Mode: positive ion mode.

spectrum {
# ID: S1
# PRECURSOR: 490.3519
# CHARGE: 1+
119.083 = 6
121.063 = 9
133.093 = 5
135.079 = 9
135.119 = 6
147.081 = 4 (C10H11O+)
147.117 = 4 (C11H15+)
161.095 = 5 (C11H13O+)
161.132 = 33 (C12H17+)
164.108 = 5
165.089 = 5
173.130 = 5
255.210 = 16 (C19H27+)
273.221 = 25 (C19H29O+)
274.224 = 6
412.317 = 18
413.325 = 5 (C24H45O5+ loss of C5H3N)
430.332 = 61 (C27H44NO3+ loss of C2H4O2)
431.334 = 15
472.341 = 14 (C29H46NO4+ loss of H2O)
488.300 = 4
490.352 = 100 (precursor)
}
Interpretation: C29H48NO5+; most likely C29H47NO5 as [M+H]+. No structure assigned. Class: Steroids and steroid derivatives. Estimated probability 0.91. RT = 3.2 min.
Possible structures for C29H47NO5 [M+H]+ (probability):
CC(=O)OC1CC(CO)CNC12OC1CC3C4CCC5CC(O)CCC5(C)C4CCC3(C)C1C2C (in silico) 0.15
CC(=O)OC1CCC2(C)C(CCC3C2CCC2(C)C3CC3OC4(NCC(CO)CC4O)C(C)C32)C1 (in silico) 0.03
none of these 0.82

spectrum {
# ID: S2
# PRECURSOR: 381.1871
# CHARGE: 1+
79.053 = 3
81.070 = 3 (C6H9+)
95.048 = 2 (C6H7O+)
121.101 = 6 (C9H13+)
123.082 = 2
135.114 = 2
161.132 = 5 (C12H17+)
177.126 = 7 (C12H17O+)
179.143 = 5 (C12H19O+)
201.123 = 2
203.142 = 3 (C14H19O+)
219.141 = 2
239.164 = 3 (C14H23O3+)
249.076 = 2
261.143 = 4
319.149 = 6
321.167 = 39 (C16H26NaO5+ loss of C2H4O2)
322.170 = 2
323.139 = 6
324.154 = 3
379.169 = 9
381.188 = 100 (precursor)
}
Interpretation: C18H30NaO7+; most likely C18H30O7 as [M+Na]+. No structure assigned. Estimated probability 0.93. RT = 3.2 min.
Possible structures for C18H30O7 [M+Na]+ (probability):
2-[6-(2,4-diacetyloxybutyl)-3-methyloxan-2-yl]ethyl acetate, CC(=O)OCCC(CC1CCC(C)C(CCOC(C)=O)O1)OC(C)=O 0.15
none of these 0.85

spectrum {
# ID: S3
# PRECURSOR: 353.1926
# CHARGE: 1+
81.070 = 5 (C6H9+)
83.088 = 1
89.053 = 1
95.085 = 7 (C7H11+)
98.983 = 1
109.101 = 3 (C8H13+)
133.099 = 1
151.148 = 5 (C11H19+)
173.129 = 1
211.164 = 1
212.176 = 1
233.102 = 1
233.150 = 2 (C13H22NaO2+)
291.194 = 2 (C16H28NaO3+ loss of CH2O3)
292.199 = 1
293.126 = 1
293.173 = 27 (C15H26NaO4+ loss of C2H4O2)
294.173 = 2
294.217 = 1
311.181 = 1
351.213 = 10
353.192 = 100 (precursor)
}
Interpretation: C17H30NaO6+; most likely C17H30O6 as [M+Na]+. No structure assigned. Estimated probability 0.99. RT = 3.9 min.
Possible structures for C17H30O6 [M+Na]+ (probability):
(3,7-diacetyloxy-2,8-dimethylnonan-5-yl) acetate, CC(=O)OC(CC(OC(C)=O)C(C)C)CC(OC(C)=O)C(C)C 0.11
2,2-bis(acetyloxymethyl)nonyl acetate, CCCCCCCC(COC(C)=O)(COC(C)=O)COC(C)=O 0.11
none of these 0.78

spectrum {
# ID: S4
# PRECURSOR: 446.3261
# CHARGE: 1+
114.090 = 3
117.070 = 3
121.107 = 3
128.071 = 22 (C6H10NO2+)
129.076 = 3
133.107 = 4
139.107 = 6
149.020 = 7
156.098 = 3
161.132 = 15 (C12H17+)
193.050 = 13 (C10H9O4+)
237.078 = 5
238.087 = 3
271.202 = 4
301.254 = 3
341.063 = 5
385.089 = 6
386.089 = 3
428.317 = 100 (C27H42NO3+ loss of H2O)
429.319 = 24
430.325 = 9
446.328 = 9 (precursor)
}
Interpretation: Ion formula C27H44NO4+; adduct and structure open. Class: Steroids and steroid derivatives. Estimated probability 1.00. RT = 3.1 min

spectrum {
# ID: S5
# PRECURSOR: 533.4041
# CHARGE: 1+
89.059 = 4
124.126 = 1
133.084 = 3
159.119 = 1
161.082 = 1
227.199 = 6
228.204 = 2
239.148 = 2
241.064 = 1
255.232 = 11 (C16H31O2+)
255.279 = 1
256.233 = 1
259.244 = 1
264.265 = 1
311.293 = 100 (C20H39O2+)
312.298 = 16
314.296 = 1
450.309 = 1
531.344 = 4
}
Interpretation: C29H57O8+; most likely C29H56O8 as [M+H]+. No structure assigned. Estimated probability 0.96. RT = 7.1 min.
Possible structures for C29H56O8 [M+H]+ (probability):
CCCCCCCCCCCCCCCCCC(=O)OCCOCCOCCOCCOCCC(=O)O 0.48
CCCCCCCCCCCCCCCCCC(=O)OCCOCCOCCOCCOCC(=O)OC 0.11
none of these 0.41

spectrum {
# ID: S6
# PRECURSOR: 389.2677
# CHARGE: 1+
119.085 = 4 (C9H11+)
121.101 = 4
133.100 = 3
145.100 = 10
147.116 = 20 (C11H15+)
157.101 = 4
159.116 = 3
161.133 = 5 (C12H17+)
169.100 = 5 (C13H13+)
197.132 = 4 (C15H17+)
199.148 = 6 (C15H19+)
211.149 = 5 (C16H19+)
213.165 = 5
243.136 = 4
307.240 = 6 (C23H31+ loss of CH6O4)
325.251 = 65 (C23H33O+ loss of CH2O2 + H2O)
326.254 = 13
335.236 = 8 (C24H31O+ loss of 3 H2O)
353.247 = 29 (C24H33O2+ loss of 2 H2O)
354.251 = 5
371.256 = 100 (C24H35O3+ loss of H2O)
372.260 = 24
}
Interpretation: Ion formula C24H37O4+; adduct and structure open. Class: Steroids and steroid derivatives. Estimated probability 1.00. RT = 3.6 min

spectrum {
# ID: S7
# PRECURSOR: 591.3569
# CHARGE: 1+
87.044 = 10 (C4H7O2+)
89.060 = 92 (C4H9O2+)
90.061 = 3
107.069 = 4
131.068 = 9
133.086 = 100 (C6H13O3+)
134.089 = 8
135.110 = 3
155.107 = 4
175.094 = 9
177.112 = 63 (C8H17O4+)
178.109 = 6
208.097 = 3
221.139 = 25 (C10H21O5+)
257.076 = 3
265.162 = 6
283.179 = 7
327.197 = 5
397.244 = 4
503.307 = 3
521.771 = 4
591.365 = 16
}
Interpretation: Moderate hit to HO-PEG13-OH, OCCOCCOCCOCCOCCOCCOCCOCCOCCOCCOCCOCCOCCO; C26H54O14 as [M+H]+. The formula is firmer than the structure. RT = 2.2 min

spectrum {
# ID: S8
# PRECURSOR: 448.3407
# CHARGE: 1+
80.059 = 3
119.085 = 2
128.070 = 24 (C6H10NO2+)
129.068 = 4
131.052 = 2
137.093 = 2
147.116 = 4
149.022 = 5
149.130 = 2
161.134 = 7
162.138 = 2
193.048 = 3
238.077 = 2
255.211 = 3
273.214 = 2
428.316 = 36
429.321 = 8
430.331 = 100 (C27H44NO3+ loss of H2O)
431.332 = 22
432.335 = 6
446.335 = 5
448.336 = 4 (precursor)
}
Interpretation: Ion formula C27H46NO4+; adduct and structure open. Class: Steroids and steroid derivatives. Estimated probability 1.00. RT = 3.0 min

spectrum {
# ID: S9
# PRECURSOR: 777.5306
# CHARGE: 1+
145.100 = 9
147.117 = 17 (C11H15+)
159.116 = 4
161.132 = 4
165.126 = 6
197.131 = 5
199.146 = 9
213.163 = 4
307.244 = 6
325.252 = 49 (C23H33O+)
326.255 = 10
335.236 = 6 (C24H31O+)
353.249 = 23
354.253 = 7
371.257 = 100 (C24H35O3+)
372.263 = 20
373.263 = 5
389.268 = 67 (C24H37O4+)
390.270 = 20
427.214 = 4
445.224 = 11
757.397 = 4
}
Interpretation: Ion formula C48H73O8+; adduct and structure open. Class: Steroids and steroid derivatives. Estimated probability 1.00. RT = 3.7 min

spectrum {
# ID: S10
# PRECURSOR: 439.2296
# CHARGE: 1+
81.069 = 2 (C6H9+)
95.085 = 3 (C7H11+)
107.086 = 4 (C8H11+)
121.100 = 3 (C9H13+)
135.116 = 4 (C10H15+)
177.164 = 3 (C13H21+)
178.167 = 1
199.171 = 2
237.188 = 1
259.167 = 2 (C15H24NaO2+)
268.258 = 1
275.158 = 1
297.206 = 2 (C17H29O4+)
299.253 = 1
319.186 = 8 (C17H28NaO4+)
320.188 = 1
377.226 = 1
379.208 = 22 (C19H32NaO6+ loss of C2H4O2)
380.212 = 2
437.188 = 1
437.249 = 15
439.229 = 100 (precursor)
}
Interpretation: C21H36NaO8+; most likely C21H36O8 as [M+Na]+. No structure assigned. Class: Carboxylic acids and derivatives. Estimated probability 0.98. RT = 3.9 min

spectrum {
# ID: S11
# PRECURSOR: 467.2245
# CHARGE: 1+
81.070 = 1 (C6H9+)
91.055 = 3 (C7H7+)
93.070 = 2 (C7H9+)
105.071 = 3 (C8H9+)
111.081 = 1 (C7H11O+)
119.086 = 4 (C9H11+)
131.085 = 1 (C10H11+)
147.117 = 16 (C11H15+)
163.146 = 2
187.149 = 2
205.158 = 2 (C14H21O+)
287.156 = 1
345.166 = 2 (C18H26NaO5+)
347.181 = 4 (C18H28NaO5+)
403.149 = 3
405.190 = 3
407.203 = 13 (C20H32NaO7+ loss of C2H4O2)
408.210 = 3 (C20H33NaO7+•)
409.182 = 11 (C19H30NaO8+ loss of C3H6O)
421.155 = 1
465.208 = 12
467.225 = 100 (precursor)
}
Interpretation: C22H36NaO9+; most likely C22H36O9 as [M+Na]+. No structure assigned. Estimated probability 0.96. RT = 3.3 min

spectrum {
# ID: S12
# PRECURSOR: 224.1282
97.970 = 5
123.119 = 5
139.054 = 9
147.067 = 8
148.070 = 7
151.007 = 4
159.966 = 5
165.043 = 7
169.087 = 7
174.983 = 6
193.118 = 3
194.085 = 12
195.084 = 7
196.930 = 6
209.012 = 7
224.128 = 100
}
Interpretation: Unassigned. RT = 2.7 min

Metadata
Species: Homo sapiens
Acquired on: maXis
Study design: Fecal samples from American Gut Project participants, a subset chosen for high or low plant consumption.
Preparation in this study: Fecal samples extracted with ethanol; C18 reversed-phase UPLC on a Bruker maXis Impact, positive-mode LC-MS/MS.
Extract: ethanol
Method: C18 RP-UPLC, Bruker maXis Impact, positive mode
Material: feces
Project: AGP high/low plant consumption subset
Keywords: fecal, human
